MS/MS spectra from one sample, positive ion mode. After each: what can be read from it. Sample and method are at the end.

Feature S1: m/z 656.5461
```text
    117.9720: 45
    144.1017: 134 <C7H14NO2+>
    236.1492: 768 <C10H22NO5+>
    275.8387: 46
    428.3367: 278 <C24H46NO5+>
    446.3463: 579 <C24H48NO6+>
    656.5462: 999 <C38H74NO7+ (precursor)>
```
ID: [M+H]+ of DGTS 28:0, C38H73NO7 (rule-based lipid annotation). RT 12.1 min.

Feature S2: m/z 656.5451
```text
    91.8695: 36
    144.1023: 188 <C7H14NO2+>
    162.1120: 60 <C7H16NO3+>
    236.1490: 903 <C10H22NO5+>
    428.3354: 355 <C24H46NO5+>
    446.3476: 576 <C24H48NO6+>
    656.5455: 999 <C38H74NO7+ (precursor)>
```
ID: Lipid: DGTS 28:0 (C38H73NO7, [M+H]+). RT 11.8 min.

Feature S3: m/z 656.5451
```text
    144.1018: 169 <C7H14NO2+>
    162.1125: 51 <C7H16NO3+>
    236.1491: 999 <C10H22NO5+>
    428.3366: 342 <C24H46NO5+>
    446.3471: 614 <C24H48NO6+>
    656.5452: 979 <C38H74NO7+ (precursor)>
```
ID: DGTS 28:0, C38H73NO7, [M+H]+; DGTS or DGTA betaine lipid by its class-specific fragments. RT 11.1 min.

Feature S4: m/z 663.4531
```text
    327.0777: 237
    383.1405: 372 <C22H24O4P+>
    439.2029: 595 <C26H32O4P+>
    495.2653: 999 <C30H40O4P+>
    551.3277: 510 <C34H48O4P+>
    607.3903: 276 <C38H56O4P+>
    663.4521: 81 <C42H64O4P+ (precursor)>
```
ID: Putatively Tris(2,4-di-tert-butylphenyl)phosphate (C42H63O4P, [M+H]+): CC(C)(C)c1ccc(OP(=O)(Oc2ccc(C(C)(C)C)cc2C(C)(C)C)Oc2ccc(C(C)(C)C)cc2C(C)(C)C)c(C(C)(C)C)c1. Belongs to Organic acids and derivatives > Organic phosphoric acids and derivatives. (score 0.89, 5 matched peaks). RT 11.8 min.

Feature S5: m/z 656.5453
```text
    144.1017: 154 <C7H14NO2+>
    236.1491: 932 <C10H22NO5+>
    428.3367: 357 <C24H46NO5+>
    446.3470: 619 <C24H48NO6+>
    656.5450: 999 <C38H74NO7+ (precursor)>
```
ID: Fragments are those of a DGTS or DGTA betaine lipid. Mass fits DGTS 28:0, C38H73NO7, as [M+H]+. RT 11.4 min.

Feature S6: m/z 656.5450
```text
    144.1017: 128 <C7H14NO2+>
    162.1123: 38 <C7H16NO3+>
    236.1491: 884 <C10H22NO5+>
    428.3364: 345 <C24H46NO5+>
    446.3469: 627 <C24H48NO6+>
    656.5452: 999 <C38H74NO7+ (precursor)>
```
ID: DGTS or DGTA betaine lipid; DGTS 28:0; C38H73NO7; [M+H]+. RT 11.7 min.

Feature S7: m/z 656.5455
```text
    144.1017: 146 <C7H14NO2+>
    162.1125: 42 <C7H16NO3+>
    236.1492: 936 <C10H22NO5+>
    428.3366: 348 <C24H46NO5+>
    446.3470: 641 <C24H48NO6+>
    656.5451: 999 <C38H74NO7+ (precursor)>
```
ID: DGTS 28:0, C38H73NO7, [M+H]+; DGTS or DGTA betaine lipid by its class-specific fragments. RT 11.6 min.

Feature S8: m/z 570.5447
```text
    81.0700: 96 <C6H9+>
    83.0856: 81 <C6H11+>
    91.8697: 41
    95.0854: 124 <C7H11+>
    97.1011: 58 <C7H13+>
    109.1013: 46 <C8H13+>
    254.2838: 55 <C17H36N+>
    266.2839: 387 <C18H36N+>
    284.2945: 365 <C18H38NO+>
    286.2737: 108 <C17H36NO2+>
    534.5223: 80 <C35H68NO2+>
    552.5338: 999 <C35H70NO3+>
    570.5461: 40 <C35H72NO4+ (precursor)>
```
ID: Lipid Cer 35:0;O3 (C35H71NO4, [M+H]+); chains and positions are not fixed. (p = 0.95). RT 11.5 min.

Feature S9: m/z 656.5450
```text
    144.1017: 143 <C7H14NO2+>
    162.1122: 40 <C7H16NO3+>
    236.1490: 807 <C10H22NO5+>
    428.3365: 312 <C24H46NO5+>
    446.3470: 581 <C24H48NO6+>
    656.5449: 999 <C38H74NO7+ (precursor)>
```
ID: DGTS 28:0, C38H73NO7, [M+H]+; DGTS or DGTA betaine lipid by its class-specific fragments. RT 11.1 min.

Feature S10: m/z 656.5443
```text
    144.1017: 97 <C7H14NO2+>
    236.1243: 51
    236.1489: 999 <C10H22NO5+>
    428.3370: 351 <C24H46NO5+>
    446.3471: 569 <C24H48NO6+>
    656.5457: 975 <C38H74NO7+ (precursor)>
```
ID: Fragments are those of a DGTS or DGTA betaine lipid. Mass fits DGTS 28:0, C38H73NO7, as [M+H]+. Sum composition; the individual chains are not resolved. RT 11.9 min.

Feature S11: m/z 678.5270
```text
    113.0597: 97 <C6H9O2+>
    341.2680: 57 <C20H37O4+>
    363.2505: 139 <C20H36NaO4+>
    591.4587: 999 <C34H64NaO6+>
    604.4911: 255
    678.5265: 495 <C38H73NNaO7+ (precursor)>
```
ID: Tentative composition C38H73NNaO7+. RT 11.3 min.

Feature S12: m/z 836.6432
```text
    95.0854: 45 <C7H11+>
    144.1019: 227 <C7H14NO2+>
    162.1122: 63 <C7H16NO3+>
    236.1491: 999 <C10H22NO5+>
    313.2727: 69 <C19H37O3+>
    337.2732: 59 <C21H37O3+>
    504.3694: 94 <C30H50NO5+>
    522.3773: 150 <C30H52NO6+>
    532.4019: 170 <C32H54NO5+>
    550.4100: 399 <C32H56NO6+>
    836.6384: 774 <C52H86NO7+ (precursor)>
```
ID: Level 3: DGTS 42:8 | C52H85NO7 | [M+H]+. RT 11.9 min.

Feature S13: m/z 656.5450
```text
    144.1018: 135 <C7H14NO2+>
    162.1120: 44 <C7H16NO3+>
    236.1490: 787 <C10H22NO5+>
    428.3364: 345 <C24H46NO5+>
    446.3471: 571 <C24H48NO6+>
    656.5457: 999 <C38H74NO7+ (precursor)>
```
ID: DGTS or DGTA betaine lipid; DGTS 28:0; C38H73NO7; [M+H]+. RT 11.8 min.

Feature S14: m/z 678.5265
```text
    113.0598: 82 <C6H9O2+>
    341.2682: 67 <C20H37O4+>
    363.2496: 128 <C20H36NaO4+>
    376.2824: 52 <C21H39NNaO3+>
    591.4590: 999
    604.4911: 265
    678.5256: 480 <C38H73NNaO7+ (precursor)>
```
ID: Tentative composition C38H73NNaO7+. RT 11.4 min.

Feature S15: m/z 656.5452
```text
    144.1017: 138 <C7H14NO2+>
    162.1123: 35 <C7H16NO3+>
    236.1490: 760 <C10H22NO5+>
    428.3364: 307 <C24H46NO5+>
    446.3471: 535 <C24H48NO6+>
    656.5450: 999 <C38H74NO7+ (precursor)>
```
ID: DGTS or DGTA betaine lipid; DGTS 28:0; C38H73NO7; [M+H]+. RT 11.5 min.

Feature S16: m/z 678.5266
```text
    85.0285: 44 <C4H5O2+>
    113.0595: 64 <C6H9O2+>
    341.2676: 44
    363.2502: 117 <C20H36NaO4+>
    591.4585: 999 <C34H64NaO6+>
    604.4904: 207
    678.5273: 555 <C38H73NNaO7+ (precursor)>
```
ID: Tentative composition C38H73NNaO7+. RT 11.1 min.

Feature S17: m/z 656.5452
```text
    144.1017: 155 <C7H14NO2+>
    162.1123: 41 <C7H16NO3+>
    236.1490: 930 <C10H22NO5+>
    428.3364: 312 <C24H46NO5+>
    446.3470: 555 <C24H48NO6+>
    656.5450: 999 <C38H74NO7+ (precursor)>
```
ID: DGTS or DGTA betaine lipid; DGTS 28:0; C38H73NO7; [M+H]+. RT 11.3 min.

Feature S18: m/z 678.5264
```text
    113.0594: 80 <C6H9O2+>
    341.2700: 48 <C20H37O4+>
    363.2506: 134 <C20H36NaO4+>
    591.4589: 999
    604.4899: 221 <C35H67NNaO5+>
    678.5255: 510 <C38H73NNaO7+ (precursor)>
```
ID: Tentative composition C38H73NNaO7+. RT 11.5 min.

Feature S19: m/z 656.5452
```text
    144.1018: 142 <C7H14NO2+>
    162.1122: 37 <C7H16NO3+>
    236.1491: 770 <C10H22NO5+>
    428.3367: 279 <C24H46NO5+>
    446.3472: 550 <C24H48NO6+>
    656.5452: 999 <C38H74NO7+ (precursor)>
```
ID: DGTS or DGTA betaine lipid; DGTS 28:0; C38H73NO7; [M+H]+. RT 11.2 min.

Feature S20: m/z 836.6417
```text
    144.1019: 152 <C7H14NO2+>
    162.1127: 62 <C7H16NO3+>
    236.1490: 999 <C10H22NO5+>
    313.2732: 74 <C19H37O3+>
    504.3657: 93 <C30H50NO5+>
    522.3771: 135 <C30H52NO6+>
    532.3987: 175 <C32H54NO5+>
    550.4075: 299 <C32H56NO6+>
    836.6385: 877 <C52H86NO7+ (precursor)>
```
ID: Level 3: DGTS 42:8 | C52H85NO7 | [M+H]+. RT 12.0 min.

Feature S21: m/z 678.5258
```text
    113.0594: 57 <C6H9O2+>
    341.2674: 59
    363.2501: 130 <C20H36NaO4+>
    591.4592: 999
    604.4905: 234
    678.5250: 492 <C38H73NNaO7+ (precursor)>
```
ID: Tentative composition C38H73NNaO7+. RT 11.6 min.

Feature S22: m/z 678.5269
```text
    113.0597: 76 <C6H9O2+>
    341.2677: 46 <C20H37O4+>
    363.2503: 138 <C20H36NaO4+>
    591.4589: 999
    604.4905: 229
    678.5270: 532 <C38H73NNaO7+ (precursor)>
```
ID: Tentative composition C38H73NNaO7+. RT 11.1 min.

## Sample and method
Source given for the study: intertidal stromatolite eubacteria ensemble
MS platform: Q Exactive
Preparation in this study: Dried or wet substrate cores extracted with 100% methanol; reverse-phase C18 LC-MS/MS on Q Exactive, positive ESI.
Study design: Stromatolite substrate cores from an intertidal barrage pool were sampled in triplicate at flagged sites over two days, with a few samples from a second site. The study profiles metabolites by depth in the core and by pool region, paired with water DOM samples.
This injection: core depth: top; setting: Middle of pool; extract: methanol (100%); material: stromatolite substrate core; time: day 2; method: C18 reverse phase, positive ESI, Q Exactive
Study: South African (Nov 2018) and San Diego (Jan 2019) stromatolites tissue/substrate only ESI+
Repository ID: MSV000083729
